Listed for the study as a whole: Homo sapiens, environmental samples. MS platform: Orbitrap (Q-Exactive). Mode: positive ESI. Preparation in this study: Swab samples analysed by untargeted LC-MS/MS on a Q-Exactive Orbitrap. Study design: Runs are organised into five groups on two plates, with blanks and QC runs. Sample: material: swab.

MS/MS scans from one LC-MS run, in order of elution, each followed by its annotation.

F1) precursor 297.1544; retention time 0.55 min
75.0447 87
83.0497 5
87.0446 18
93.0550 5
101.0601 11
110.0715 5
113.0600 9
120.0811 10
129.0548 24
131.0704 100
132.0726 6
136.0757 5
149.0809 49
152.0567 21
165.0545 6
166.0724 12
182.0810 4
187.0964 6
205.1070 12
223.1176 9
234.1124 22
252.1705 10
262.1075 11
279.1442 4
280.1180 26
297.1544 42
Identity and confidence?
Ion formula C12H25O8+; adduct and structure open. (p = 0.93).
Peak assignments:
  297.1544 C12H25O8+ (precursor)
  279.1442 C12H23O7+ (loss of H2O)
  223.1176 C9H19O6+ (loss of C3H6O2)
  205.1070 C9H17O5+ (loss of C3H8O3)
  187.0964 C9H15O4+
  165.0545 C9H9O3+
  149.0809 C6H13O4+
  131.0704 C6H11O3+
  129.0548 C6H9O3+
  113.0600 C6H9O2+
  101.0601 C5H9O2+
  93.0550 C3H9O3+
  87.0446 C4H7O2+
  83.0497 C5H7O+
  75.0447 C3H7O2+

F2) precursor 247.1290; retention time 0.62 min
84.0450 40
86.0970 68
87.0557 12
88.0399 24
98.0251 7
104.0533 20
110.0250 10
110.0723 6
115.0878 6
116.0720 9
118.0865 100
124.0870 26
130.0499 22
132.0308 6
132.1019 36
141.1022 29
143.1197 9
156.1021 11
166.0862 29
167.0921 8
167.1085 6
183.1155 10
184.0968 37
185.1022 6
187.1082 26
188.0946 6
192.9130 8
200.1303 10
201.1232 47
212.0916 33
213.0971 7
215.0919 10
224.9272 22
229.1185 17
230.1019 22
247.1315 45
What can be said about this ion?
Ion C10H19N2O5+, likely [M+H]+ of C10H18N2O5; structure open. (p = 0.97).
Peak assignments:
  247.1315 C10H19N2O5+ (precursor)
  230.1019 C10H16NO5+ (loss of NH3)
  229.1185 C10H17N2O4+ (loss of H2O)
  212.0916 C10H14NO4+ (loss of H2O + NH3)
  201.1232 C9H17N2O3+ (loss of CH2O2)
  187.1082 C8H15N2O3+ (loss of C2H4O2)
  184.0968 C9H14NO3+ (loss of CH5NO2)
  166.0862 C9H12NO2+ (loss of CH7NO3)
  156.1021 C8H14NO2+ (loss of C2H5NO3)
  141.1022 C7H13N2O+
  132.1019 C6H14NO2+
  130.0499 C5H8NO3+
  118.0865 C5H12NO2+
  88.0399 C3H6NO2+
  87.0557 C3H7N2O+
  86.0970 C5H12N+
  84.0450 C4H6NO+
Ranked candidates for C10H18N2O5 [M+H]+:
  gamma-glutamylvaline, CC(C)C(NC(=O)CCC(N)C(=O)O)C(=O)O: 0.11
  other: 0.89

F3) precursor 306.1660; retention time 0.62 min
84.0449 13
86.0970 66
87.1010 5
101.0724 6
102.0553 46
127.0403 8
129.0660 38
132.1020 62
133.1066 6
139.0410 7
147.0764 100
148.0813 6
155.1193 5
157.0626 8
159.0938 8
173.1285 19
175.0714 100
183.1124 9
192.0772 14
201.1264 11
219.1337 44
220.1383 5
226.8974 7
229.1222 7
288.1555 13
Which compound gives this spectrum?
Ion C12H24N3O6+, likely [M+H]+ of C12H23N3O6; structure open. (p = 0.97).
Peak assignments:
  288.1555 C12H22N3O5+ (loss of H2O)
  219.1337 C9H19N2O4+ (loss of C3H5NO2)
  192.0772 C9H10N3O2+
  183.1124 C9H15N2O2+
  175.0714 C6H11N2O4+
  173.1285 C8H17N2O2+
  147.0764 C5H11N2O3+
  132.1020 C6H14NO2+
  129.0660 C5H9N2O2+
  102.0553 C4H8NO2+
  86.0970 C5H12N+
  84.0449 C4H6NO+
Ranked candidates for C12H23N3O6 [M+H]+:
  Ser-Ser-Leu, CC(C)CC(NC(=O)C(CO)NC(=O)C(N)CO)C(=O)O: 0.49
  Ser-Ser-Ile, CCC(C)C(NC(=O)C(CO)NC(=O)C(N)CO)C(=O)O: 0.10
  other: 0.41

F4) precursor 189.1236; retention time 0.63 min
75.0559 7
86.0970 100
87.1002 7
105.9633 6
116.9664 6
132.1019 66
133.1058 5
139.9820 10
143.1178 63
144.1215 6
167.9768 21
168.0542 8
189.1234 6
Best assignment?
Ion C8H17N2O3+, likely [M+H]+ of C8H16N2O3; structure open. Likely class: Carboxylic acids and derivatives. (p = 0.99).
Peak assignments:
  189.1234 C8H17N2O3+ (precursor)
  143.1178 C7H15N2O+ (loss of CH2O2)
  132.1019 C6H14NO2+ (loss of C2H3NO)
  86.0970 C5H12N+
  75.0559 C2H7N2O+
Ranked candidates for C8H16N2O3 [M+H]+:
  Gly-Leu, CC(C)CC(NC(=O)CN)C(=O)O: 0.35
  Gly-Ile, CCC(C)C(NC(=O)CN)C(=O)O: 0.08
  other: 0.57

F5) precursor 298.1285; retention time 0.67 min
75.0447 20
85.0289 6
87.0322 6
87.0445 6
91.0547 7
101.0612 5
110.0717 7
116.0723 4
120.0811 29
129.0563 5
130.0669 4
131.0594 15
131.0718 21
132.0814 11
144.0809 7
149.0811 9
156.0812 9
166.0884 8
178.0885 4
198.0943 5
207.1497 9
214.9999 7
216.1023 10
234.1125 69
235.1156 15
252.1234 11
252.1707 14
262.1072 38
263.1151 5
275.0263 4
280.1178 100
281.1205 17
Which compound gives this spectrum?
Ion C14H20NO6+, likely [M+H]+ of C14H19NO6; structure open. (p = 0.94).
Peak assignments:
  280.1178 C14H18NO5+ (loss of H2O)
  262.1072 C14H16NO4+ (loss of 2 H2O)
  252.1234 C13H18NO4+ (loss of CH2O2)
  234.1125 C13H16NO3+ (loss of CH2O2 + H2O)
  216.1023 C13H14NO2+ (loss of CH6O4)
  156.0812 C11H10N+
  149.0811 C6H13O4+
  144.0809 C10H10N+
  132.0814 C9H10N+
  120.0811 C8H10N+
  91.0547 C7H7+
  87.0445 C4H7O2+
  85.0289 C4H5O2+
  75.0447 C3H7O2+
Ranked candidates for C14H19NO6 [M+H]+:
  O=C(O)C(Cc1ccccc1)NCC1(O)OCC(O)C1O: 0.24
  O=C(O)C(Cc1ccccc1)NCC(=O)C(O)C(O)CO: 0.19
  other: 0.57

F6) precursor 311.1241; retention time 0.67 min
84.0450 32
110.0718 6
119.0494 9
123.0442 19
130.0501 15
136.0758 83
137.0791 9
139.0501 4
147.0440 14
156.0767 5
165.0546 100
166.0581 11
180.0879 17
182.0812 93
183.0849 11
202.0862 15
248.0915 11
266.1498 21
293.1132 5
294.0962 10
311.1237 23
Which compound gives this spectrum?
[M+H]+ of Glutamyltyrosine (C14H18N2O6); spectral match. NC(CCC(O)=NC(Cc1ccc(O)cc1)C(=O)O)C(=O)O.
Peak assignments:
  311.1237 C14H19N2O6+ (precursor)
  294.0962 C14H16NO6+ (loss of NH3)
  248.0915 C13H14NO4+ (loss of CH5NO2)
  202.0862 C12H12NO2+
  182.0812 C9H12NO3+
  165.0546 C9H9O3+ (piece *C(Cc1ccc(O)cc1)C(=O)O)
  147.0440 C9H7O2+
  136.0758 C8H10NO+ tyrosine immonium
  130.0501 C5H8NO3+
  123.0442 C7H7O2+
  119.0494 C8H7O+
  84.0450 C4H6NO+

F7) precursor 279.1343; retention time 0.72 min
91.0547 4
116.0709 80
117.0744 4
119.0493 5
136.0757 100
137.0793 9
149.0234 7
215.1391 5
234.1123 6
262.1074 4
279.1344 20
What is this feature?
[M+H]+, C14H18N2O4, NC(Cc1ccc(O)cc1)C(=O)N1CCCC1C(=O)O, tyrosyl-proline [level 2].
Peak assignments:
  279.1344 C14H19N2O4+ (precursor)
  262.1074 C14H16NO4+ (loss of NH3)
  234.1123 C13H16NO3+ (loss of CH3NO)
  149.0234 C8H5O3+
  136.0757 C8H10NO+ tyrosine immonium
  119.0493 C8H7O+
  116.0709 C5H10NO2+ (piece *N1CCCC1C(=O)O)
  91.0547 C7H7+ benzyl/tropylium

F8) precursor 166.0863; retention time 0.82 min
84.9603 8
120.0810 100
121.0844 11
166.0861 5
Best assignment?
Ion formula C9H12NO2+; adduct and structure open. (p = 1.00).
Peak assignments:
  166.0861 C9H12NO2+ (precursor)
  120.0810 C8H10N+ (loss of CH2O2)

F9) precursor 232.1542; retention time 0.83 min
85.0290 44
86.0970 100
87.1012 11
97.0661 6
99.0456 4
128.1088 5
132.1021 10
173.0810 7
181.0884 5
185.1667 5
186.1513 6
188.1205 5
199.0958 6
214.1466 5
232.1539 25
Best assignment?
Lipid: CAR 4:0 (C11H21NO4, [M+H]+).
Peak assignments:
  232.1539 C11H22NO4+ (precursor)
  173.0810 C8H13O4+ (loss of C3H9N)
  132.1021 C6H14NO2+
  86.0970 C5H12N+
  85.0290 C4H5O2+

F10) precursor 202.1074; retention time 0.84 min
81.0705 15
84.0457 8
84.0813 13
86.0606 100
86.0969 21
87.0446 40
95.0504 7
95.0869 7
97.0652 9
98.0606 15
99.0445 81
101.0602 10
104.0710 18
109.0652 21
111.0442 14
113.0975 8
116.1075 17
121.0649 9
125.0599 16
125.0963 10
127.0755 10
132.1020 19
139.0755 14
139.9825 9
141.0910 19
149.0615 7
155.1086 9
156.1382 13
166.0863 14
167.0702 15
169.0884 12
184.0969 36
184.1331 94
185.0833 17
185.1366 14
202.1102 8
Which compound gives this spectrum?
Ion formula C9H16NO4+; adduct and structure open. Possibly formed in the source. (p = 1.00).
Peak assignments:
  184.0969 C9H14NO3+ (loss of H2O)
  167.0702 C9H11O3+ (loss of H2O + NH3)
  166.0863 C9H12NO2+ (loss of 2 H2O)
  141.0910 C8H13O2+ (loss of CH3NO2)
  139.0755 C8H11O2+ (loss of CH5NO2)
  132.1020 C6H14NO2+ (loss of C3H2O2)
  127.0755 C7H11O2+ (loss of C2H5NO2)
  125.0963 C8H13O+ (loss of CH3NO3)
  125.0599 C7H9O2+ (loss of C2H7NO2)
  121.0649 C8H9O+ (loss of CH7NO3)
  116.1075 C6H14NO+ (loss of C3H2O3)
  111.0442 C6H7O2+ (loss of C3H9NO2)
  109.0652 C7H9O+ (loss of C2H7NO3)
  104.0710 C4H10NO2+ (loss of C5H6O2)
  101.0602 C5H9O2+
  99.0445 C5H7O2+
  98.0606 C5H8NO+
  97.0652 C6H9O+
  87.0446 C4H7O2+
  86.0969 C5H12N+
  86.0606 C4H8NO+
  84.0813 C5H10N+
  81.0705 C6H9+

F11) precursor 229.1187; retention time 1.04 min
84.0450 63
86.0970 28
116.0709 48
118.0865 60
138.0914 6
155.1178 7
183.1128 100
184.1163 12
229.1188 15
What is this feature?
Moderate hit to Pyroglutamylvaline, C(C)(C)C(NC(=O)C1CCC(=O)N1)C(=O)O; C10H16N2O4 as [M+H]+. The formula is firmer than the structure.
Peak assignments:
  229.1188 C10H17N2O4+ (precursor)
  183.1128 C9H15N2O2+ (loss of CH2O2)
  155.1178 C8H15N2O+ (loss of C2H2O3)
  138.0914 C8H12NO+ (loss of C2H5NO3)
  118.0865 C5H12NO2+
  116.0709 C5H10NO2+
  86.0970 C5H12N+
  84.0450 C4H6NO+

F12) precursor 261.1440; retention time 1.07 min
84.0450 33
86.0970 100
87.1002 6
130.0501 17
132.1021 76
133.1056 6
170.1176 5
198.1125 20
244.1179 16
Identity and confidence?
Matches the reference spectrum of gamma-Glutamylleucine. Formula C11H20N2O5, ion [M+H]+, structure C(C(C)C)C(NC(=O)CCC(N)C(=O)O)C(=O)O. A positional isomer or stereoisomer could give the same spectrum.
Peak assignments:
  244.1179 C11H18NO5+ (loss of NH3)
  198.1125 C10H16NO3+ (loss of CH5NO2)
  170.1176 C9H16NO2+ (loss of C2H5NO3)
  132.1021 C6H14NO2+
  130.0501 C5H8NO3+
  86.0970 C5H12N+
  84.0450 C4H6NO+
